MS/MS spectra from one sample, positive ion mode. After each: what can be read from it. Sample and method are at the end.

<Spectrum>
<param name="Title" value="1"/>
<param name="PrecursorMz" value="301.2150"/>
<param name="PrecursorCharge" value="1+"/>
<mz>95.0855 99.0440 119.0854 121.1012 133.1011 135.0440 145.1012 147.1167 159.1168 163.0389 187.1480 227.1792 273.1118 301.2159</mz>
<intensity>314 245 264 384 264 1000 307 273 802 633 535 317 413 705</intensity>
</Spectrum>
The ion is C20H29O2+. Confidence 0.99. RT 5.4 min.
Fragment ions: 95.0855 = C7H11+ | 99.0440 = C5H7O2+ | 119.0854 = C9H11+ (loss of C11H18O2) | 121.1012 = C9H13+ (loss of C11H16O2) | 133.1011 = C10H13+ (loss of C10H16O2) | 135.0440 = C8H7O2+ (loss of C12H22) | 145.1012 = C11H13+ (loss of C9H16O2) | 147.1167 = C11H15+ (loss of C9H14O2) | 159.1168 = C12H15+ (loss of C8H14O2) | 187.1480 = C14H19+ (loss of C6H10O2) | 227.1792 = C17H23+ (loss of C3H6O2) | 301.2159 = C20H29O2+ precursor

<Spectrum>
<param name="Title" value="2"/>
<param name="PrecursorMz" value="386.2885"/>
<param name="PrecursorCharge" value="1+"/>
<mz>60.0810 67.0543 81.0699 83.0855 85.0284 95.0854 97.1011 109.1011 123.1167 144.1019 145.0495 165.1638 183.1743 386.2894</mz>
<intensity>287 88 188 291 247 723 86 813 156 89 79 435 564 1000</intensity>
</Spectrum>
The ion is C21H40NO5+. Confidence 1.00. RT 5.4 min.
Fragment ions: 60.0810 = C3H10N+ | 67.0543 = C5H7+ | 81.0699 = C6H9+ | 83.0855 = C6H11+ | 85.0284 = C4H5O2+ | 95.0854 = C7H11+ | 97.1011 = C7H13+ | 109.1011 = C8H13+ | 123.1167 = C9H15+ | 144.1019 = C7H14NO2+ | 145.0495 = C6H9O4+ | 165.1638 = C12H21+ | 183.1743 = C12H23O+ | 386.2894 = C21H40NO5+ precursor

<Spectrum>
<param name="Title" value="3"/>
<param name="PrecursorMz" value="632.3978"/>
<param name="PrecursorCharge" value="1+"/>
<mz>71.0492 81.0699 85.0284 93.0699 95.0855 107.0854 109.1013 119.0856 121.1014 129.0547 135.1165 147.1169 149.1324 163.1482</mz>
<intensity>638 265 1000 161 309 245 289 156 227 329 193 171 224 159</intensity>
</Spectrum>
C32H58NO11+; most likely C32H54O11 as [M+NH4]+. No structure assigned. Likely class: Prenol lipids. Confidence 1.00. RT 5.4 min.
Fragment ions: 71.0492 = C4H7O+ | 81.0699 = C6H9+ | 85.0284 = C4H5O2+ | 93.0699 = C7H9+ | 95.0855 = C7H11+ | 107.0854 = C8H11+ | 109.1013 = C8H13+ | 119.0856 = C9H11+ | 121.1014 = C9H13+ | 129.0547 = C6H9O3+ | 135.1165 = C10H15+ | 147.1169 = C11H15+ | 149.1324 = C11H17+ | 163.1482 = C12H19+

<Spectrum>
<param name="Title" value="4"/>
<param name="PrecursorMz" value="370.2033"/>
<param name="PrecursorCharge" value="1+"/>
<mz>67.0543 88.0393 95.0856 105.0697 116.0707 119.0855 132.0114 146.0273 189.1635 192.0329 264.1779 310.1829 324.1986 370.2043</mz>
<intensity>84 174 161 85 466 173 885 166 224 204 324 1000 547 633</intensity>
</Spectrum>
C19H32NO4S+; most likely C19H31NO4S as [M+H]+. No structure assigned. Likely class: Carboxylic acids and derivatives. Confidence 0.86. RT 5.5 min.
Fragment ions: 67.0543 = C5H7+ | 88.0393 = C3H6NO2+ | 95.0856 = C7H11+ | 105.0697 = C8H9+ | 116.0707 = C5H10NO2+ | 119.0855 = C9H11+ | 132.0114 = C4H6NO2S+ | 146.0273 = C5H8NO2S+ | 189.1635 = C14H21+ (loss of C5H11NO4S) | 192.0329 = C6H10NO4S+ (loss of C13H22) | 264.1779 = C16H26NS+ (loss of C3H6O4) | 310.1829 = C17H28NO2S+ (loss of C2H4O2) | 324.1986 = C18H30NO2S+ (loss of CH2O2) | 370.2043 = C19H32NO4S+ precursor

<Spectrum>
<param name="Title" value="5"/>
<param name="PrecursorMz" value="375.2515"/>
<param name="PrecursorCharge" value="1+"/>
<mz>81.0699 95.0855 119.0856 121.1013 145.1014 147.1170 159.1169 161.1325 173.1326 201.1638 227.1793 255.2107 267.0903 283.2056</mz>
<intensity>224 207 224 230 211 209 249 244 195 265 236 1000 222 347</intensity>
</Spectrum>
The ion is C23H35O4+. This ion alone may not settle the call. Confidence 0.93. RT 5.5 min.
Fragment ions: 81.0699 = C6H9+ | 95.0855 = C7H11+ | 119.0856 = C9H11+ | 121.1013 = C9H13+ | 145.1014 = C11H13+ | 147.1170 = C11H15+ | 159.1169 = C12H15+ | 161.1325 = C12H17+ | 173.1326 = C13H17+ | 201.1638 = C15H21+ (loss of C8H14O4) | 227.1793 = C17H23+ (loss of C6H12O4) | 255.2107 = C19H27+ (loss of C4H8O4) | 283.2056 = C20H27O+ (loss of C3H8O3)

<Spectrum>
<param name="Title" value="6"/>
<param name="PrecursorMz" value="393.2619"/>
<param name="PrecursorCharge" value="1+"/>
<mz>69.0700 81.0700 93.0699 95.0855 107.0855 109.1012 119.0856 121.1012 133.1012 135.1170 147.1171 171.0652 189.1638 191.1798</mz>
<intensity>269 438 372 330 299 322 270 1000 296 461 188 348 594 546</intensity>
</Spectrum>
The ion is C23H37O5+. Likely class: Prenol lipids. Confidence 0.98. RT 5.5 min.
Fragment ions: 69.0700 = C5H9+ | 81.0700 = C6H9+ | 93.0699 = C7H9+ | 95.0855 = C7H11+ | 107.0855 = C8H11+ | 109.1012 = C8H13+ | 119.0856 = C9H11+ | 121.1012 = C9H13+ | 133.1012 = C10H13+ | 135.1170 = C10H15+ | 147.1171 = C11H15+ | 171.0652 = C8H11O4+ | 189.1638 = C14H21+ | 191.1798 = C14H23+

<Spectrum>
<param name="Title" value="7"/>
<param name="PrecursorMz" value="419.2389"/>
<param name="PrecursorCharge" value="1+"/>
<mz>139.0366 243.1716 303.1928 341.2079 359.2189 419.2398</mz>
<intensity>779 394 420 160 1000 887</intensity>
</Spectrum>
C22H36NaO6+; most likely C22H36O6 as [M+Na]+. No structure assigned. Likely class: Prenol lipids. Confidence 0.95. RT 5.5 min.
Fragment ions: 139.0366 = C5H8NaO3+ | 243.1716 = C15H24NaO+ (loss of C7H12O5) | 303.1928 = C17H28NaO3+ (loss of C5H8O3) | 341.2079 = C20H30NaO3+ (loss of C2H6O3) | 359.2189 = C20H32NaO4+ (loss of C2H4O2) | 419.2398 = C22H36NaO6+ precursor

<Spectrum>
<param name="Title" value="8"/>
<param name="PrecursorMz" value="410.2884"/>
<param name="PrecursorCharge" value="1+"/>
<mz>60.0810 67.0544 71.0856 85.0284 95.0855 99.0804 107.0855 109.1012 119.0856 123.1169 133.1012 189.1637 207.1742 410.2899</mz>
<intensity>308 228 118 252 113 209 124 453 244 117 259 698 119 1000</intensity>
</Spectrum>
The ion is C23H40NO5+. Confidence 0.98. RT 5.5 min.
Fragment ions: 60.0810 = C3H10N+ | 67.0544 = C5H7+ | 71.0856 = C5H11+ | 85.0284 = C4H5O2+ | 95.0855 = C7H11+ | 99.0804 = C6H11O+ | 107.0855 = C8H11+ | 109.1012 = C8H13+ | 119.0856 = C9H11+ | 123.1169 = C9H15+ | 133.1012 = C10H13+ | 189.1637 = C14H21+ | 207.1742 = C14H23O+ | 410.2899 = C23H40NO5+ precursor

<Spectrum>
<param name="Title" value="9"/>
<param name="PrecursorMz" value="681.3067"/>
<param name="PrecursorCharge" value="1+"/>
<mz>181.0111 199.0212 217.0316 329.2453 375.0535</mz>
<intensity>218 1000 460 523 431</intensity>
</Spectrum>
C32H50NaO14+; most likely C32H50O14 as [M+Na]+. No structure assigned. Confidence 0.96. RT 5.6 min.
Fragment ions: 181.0111 = C6H6NaO5+ | 199.0212 = C6H8NaO6+ | 217.0316 = C6H10NaO7+ | 329.2453 = C20H34NaO2+ | 375.0535 = C12H16NaO12+

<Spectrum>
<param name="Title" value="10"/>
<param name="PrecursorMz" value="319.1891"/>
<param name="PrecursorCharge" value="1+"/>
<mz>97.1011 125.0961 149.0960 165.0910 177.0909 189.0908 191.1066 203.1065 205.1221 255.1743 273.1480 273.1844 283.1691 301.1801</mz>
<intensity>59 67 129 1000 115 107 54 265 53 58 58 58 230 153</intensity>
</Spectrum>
The ion is C19H27O4+. Confidence 1.00. RT 5.7 min.
Fragment ions: 97.1011 = C7H13+ | 125.0961 = C8H13O+ (loss of C11H14O3) | 149.0960 = C10H13O+ (loss of C9H14O3) | 165.0910 = C10H13O2+ (loss of C9H14O2) | 177.0909 = C11H13O2+ (loss of C8H14O2) | 189.0908 = C12H13O2+ (loss of C7H14O2) | 191.1066 = C12H15O2+ (loss of C7H12O2) | 203.1065 = C13H15O2+ (loss of C6H12O2) | 205.1221 = C13H17O2+ (loss of C6H10O2) | 255.1743 = C18H23O+ (loss of CH2O2 + H2O) | 273.1480 = C17H21O3+ (loss of C2H6O) | 273.1844 = C18H25O2+ (loss of CH2O2) | 283.1691 = C19H23O2+ (loss of 2 H2O) | 301.1801 = C19H25O3+ (loss of H2O)

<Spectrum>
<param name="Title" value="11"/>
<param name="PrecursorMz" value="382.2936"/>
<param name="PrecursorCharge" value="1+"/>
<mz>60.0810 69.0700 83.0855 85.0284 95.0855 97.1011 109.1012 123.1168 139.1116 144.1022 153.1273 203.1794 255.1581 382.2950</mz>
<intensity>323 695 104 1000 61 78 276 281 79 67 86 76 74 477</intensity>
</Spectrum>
[M+H]+ of CAR 15:2, C22H39NO4 (rule-based lipid annotation). RT 5.7 min.
Fragment ions: 60.0810 = C3H10N+ | 69.0700 = C5H9+ | 83.0855 = C6H11+ | 85.0284 = C4H5O2+ | 95.0855 = C7H11+ | 97.1011 = C7H13+ | 109.1012 = C8H13+ | 123.1168 = C9H15+ | 139.1116 = C9H15O+ | 144.1022 = C7H14NO2+ | 153.1273 = C10H17O+ | 203.1794 = C15H23+ (loss of C7H17NO4) | 255.1581 = C14H23O4+ (loss of C8H17N) | 382.2950 = C22H40NO4+ precursor

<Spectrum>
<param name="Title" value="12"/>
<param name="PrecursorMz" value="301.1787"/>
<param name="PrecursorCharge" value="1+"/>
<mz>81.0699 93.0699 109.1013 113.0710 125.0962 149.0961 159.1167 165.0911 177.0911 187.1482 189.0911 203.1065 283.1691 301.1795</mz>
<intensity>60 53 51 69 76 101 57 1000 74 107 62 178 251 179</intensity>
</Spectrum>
The ion is C19H25O3+. Confidence 0.96. May be an in-source fragment of scan 10. RT 5.7 min.
Fragment ions: 81.0699 = C6H9+ | 93.0699 = C7H9+ | 109.1013 = C8H13+ (loss of C11H12O3) | 125.0962 = C8H13O+ (loss of C11H12O2) | 149.0961 = C10H13O+ (loss of C9H12O2) | 159.1167 = C12H15+ (loss of C7H10O3) | 165.0911 = C10H13O2+ (loss of C9H12O) | 177.0911 = C11H13O2+ (loss of C8H12O) | 187.1482 = C14H19+ (loss of C5H6O3) | 189.0911 = C12H13O2+ (loss of C7H12O) | 203.1065 = C13H15O2+ (loss of C6H10O) | 283.1691 = C19H23O2+ (loss of H2O) | 301.1795 = C19H25O3+ precursor

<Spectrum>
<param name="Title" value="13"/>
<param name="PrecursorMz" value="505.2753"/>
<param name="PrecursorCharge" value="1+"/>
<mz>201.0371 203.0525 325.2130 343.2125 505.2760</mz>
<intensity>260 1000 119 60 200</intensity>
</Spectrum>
C26H42NaO8+; most likely C26H42O8 as [M+Na]+. No structure assigned. Likely class: Prenol lipids. Confidence 0.99. RT 5.7 min.
Fragment ions: 201.0371 = C6H10NaO6+ | 203.0525 = C6H12NaO6+ | 325.2130 = C20H30NaO2+ (loss of C6H12O6) | 343.2125 = C18H31O6+ (loss of C8H11NaO2) | 505.2760 = C26H42NaO8+ precursor

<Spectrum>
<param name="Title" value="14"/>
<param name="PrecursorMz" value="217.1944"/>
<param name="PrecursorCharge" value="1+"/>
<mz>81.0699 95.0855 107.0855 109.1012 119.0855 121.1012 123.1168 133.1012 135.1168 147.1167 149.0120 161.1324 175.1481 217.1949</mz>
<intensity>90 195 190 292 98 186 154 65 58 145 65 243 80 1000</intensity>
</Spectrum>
The ion is C16H25+. Confidence 1.00. RT 5.7 min.
Fragment ions: 81.0699 = C6H9+ (loss of C10H16) | 95.0855 = C7H11+ (loss of C9H14) | 107.0855 = C8H11+ (loss of C8H14) | 109.1012 = C8H13+ (loss of C8H12) | 119.0855 = C9H11+ (loss of C7H14) | 121.1012 = C9H13+ (loss of C7H12) | 123.1168 = C9H15+ (loss of C7H10) | 133.1012 = C10H13+ (loss of C6H12) | 135.1168 = C10H15+ (loss of C6H10) | 147.1167 = C11H15+ (loss of C5H10) | 161.1324 = C12H17+ (loss of C4H8) | 175.1481 = C13H19+ (loss of C3H6) | 217.1949 = C16H25+ precursor

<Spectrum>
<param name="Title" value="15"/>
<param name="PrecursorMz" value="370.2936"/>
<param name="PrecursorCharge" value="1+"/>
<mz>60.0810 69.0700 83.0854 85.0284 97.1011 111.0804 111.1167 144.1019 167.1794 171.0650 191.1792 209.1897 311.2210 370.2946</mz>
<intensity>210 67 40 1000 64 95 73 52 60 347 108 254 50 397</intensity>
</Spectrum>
Lipid: CAR 14:1 (C21H39NO4, [M+H]+). RT 5.8 min.
Fragment ions: 60.0810 = C3H10N+ | 69.0700 = C5H9+ | 83.0854 = C6H11+ | 85.0284 = C4H5O2+ | 97.1011 = C7H13+ | 111.0804 = C7H11O+ | 111.1167 = C8H15+ | 144.1019 = C7H14NO2+ | 167.1794 = C12H23+ | 171.0650 = C8H11O4+ (loss of C13H29N) | 191.1792 = C14H23+ (loss of C7H17NO4) | 209.1897 = C14H25O+ (loss of C7H15NO3) | 311.2210 = C18H31O4+ (loss of C3H9N) | 370.2946 = C21H40NO4+ precursor

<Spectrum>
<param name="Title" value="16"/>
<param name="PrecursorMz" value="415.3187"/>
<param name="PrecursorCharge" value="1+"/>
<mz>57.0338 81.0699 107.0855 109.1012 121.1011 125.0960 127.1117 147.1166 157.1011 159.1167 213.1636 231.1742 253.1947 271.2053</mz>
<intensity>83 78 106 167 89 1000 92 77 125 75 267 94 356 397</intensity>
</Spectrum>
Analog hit: Solasodine | CC1CCC2(NC1)OC1CC3C4CC=C5CC(O)CCC5(C)C4CCC3(C)C1C2C | [M+H]+ | delta +0.9840 | +O -HN. (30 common, 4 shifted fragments) Likely C27H42O3, observed as [M+H]+. The formula is firmer than the structure. RT 5.8 min.
Fragment ions: 81.0699 = C6H9+ | 107.0855 = C8H11+ | 109.1012 = C8H13+ | 121.1011 = C9H13+ | 125.0960 = C8H13O+ | 127.1117 = C8H15O+ | 147.1166 = C11H15+ | 157.1011 = C12H13+ | 159.1167 = C12H15+ | 213.1636 = C16H21+ | 253.1947 = C19H25+ (loss of C8H18O3) | 271.2053 = C19H27O+ (loss of C8H16O2)

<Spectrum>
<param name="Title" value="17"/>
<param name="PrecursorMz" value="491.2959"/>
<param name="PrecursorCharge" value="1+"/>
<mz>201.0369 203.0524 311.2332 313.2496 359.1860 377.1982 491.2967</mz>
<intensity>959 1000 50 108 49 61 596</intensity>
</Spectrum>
C26H44NaO7+; most likely C26H44O7 as [M+Na]+. No structure assigned. Likely class: Prenol lipids. Confidence 0.98. RT 5.8 min.
Fragment ions: 201.0369 = C6H10NaO6+ | 203.0524 = C6H12NaO6+ | 313.2496 = C20H34NaO+ (loss of C6H10O6) | 491.2967 = C26H44NaO7+ precursor

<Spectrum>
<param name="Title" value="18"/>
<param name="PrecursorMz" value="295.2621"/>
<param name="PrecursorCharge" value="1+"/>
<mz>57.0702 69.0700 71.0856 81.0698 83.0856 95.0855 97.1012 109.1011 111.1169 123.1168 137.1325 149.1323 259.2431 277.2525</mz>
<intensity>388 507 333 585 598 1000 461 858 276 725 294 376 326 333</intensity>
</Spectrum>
The ion is C19H35O2+. Confidence 0.99. RT 5.8 min.
Fragment ions: 57.0702 = C4H9+ | 69.0700 = C5H9+ | 71.0856 = C5H11+ | 81.0698 = C6H9+ | 83.0856 = C6H11+ | 95.0855 = C7H11+ | 97.1012 = C7H13+ (loss of C12H22O2) | 109.1011 = C8H13+ (loss of C11H22O2) | 111.1169 = C8H15+ (loss of C11H20O2) | 123.1168 = C9H15+ (loss of C10H20O2) | 137.1325 = C10H17+ (loss of C9H18O2) | 149.1323 = C11H17+ (loss of C8H18O2) | 277.2525 = C19H33O+ (loss of H2O)

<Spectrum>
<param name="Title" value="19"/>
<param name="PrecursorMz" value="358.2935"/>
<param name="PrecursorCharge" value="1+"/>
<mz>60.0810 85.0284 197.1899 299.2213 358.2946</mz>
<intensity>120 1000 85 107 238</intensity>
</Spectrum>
CAR 13:0, C20H39NO4, [M+H]+; acylcarnitine by its class-specific fragments. RT 5.8 min.
Fragment ions: 60.0810 = C3H10N+ | 85.0284 = C4H5O2+ | 197.1899 = C13H25O+ (loss of C7H15NO3) | 299.2213 = C17H31O4+ (loss of C3H9N) | 358.2946 = C20H40NO4+ precursor

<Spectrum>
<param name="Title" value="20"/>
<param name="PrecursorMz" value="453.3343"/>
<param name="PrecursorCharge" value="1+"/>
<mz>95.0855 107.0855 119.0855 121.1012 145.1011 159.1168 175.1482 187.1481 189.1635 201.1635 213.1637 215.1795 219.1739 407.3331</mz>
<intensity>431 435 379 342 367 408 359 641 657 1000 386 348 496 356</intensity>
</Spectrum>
The ion is C30H45O3+. Likely class: Prenol lipids. Confidence 1.00. RT 5.9 min.
Fragment ions: 95.0855 = C7H11+ | 107.0855 = C8H11+ | 119.0855 = C9H11+ | 121.1012 = C9H13+ | 145.1011 = C11H13+ | 159.1168 = C12H15+ | 175.1482 = C13H19+ | 187.1481 = C14H19+ | 189.1635 = C14H21+ | 201.1635 = C15H21+ | 213.1637 = C16H21+ | 215.1795 = C16H23+ | 219.1739 = C15H23O+

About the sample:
Source: Ursus arctos
Instrument: Q Exactive
Preparation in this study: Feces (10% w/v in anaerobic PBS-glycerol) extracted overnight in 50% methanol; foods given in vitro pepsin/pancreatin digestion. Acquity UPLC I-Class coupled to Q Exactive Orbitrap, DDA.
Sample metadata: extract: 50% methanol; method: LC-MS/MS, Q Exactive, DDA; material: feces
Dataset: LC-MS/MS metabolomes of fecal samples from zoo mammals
Tags: Feces
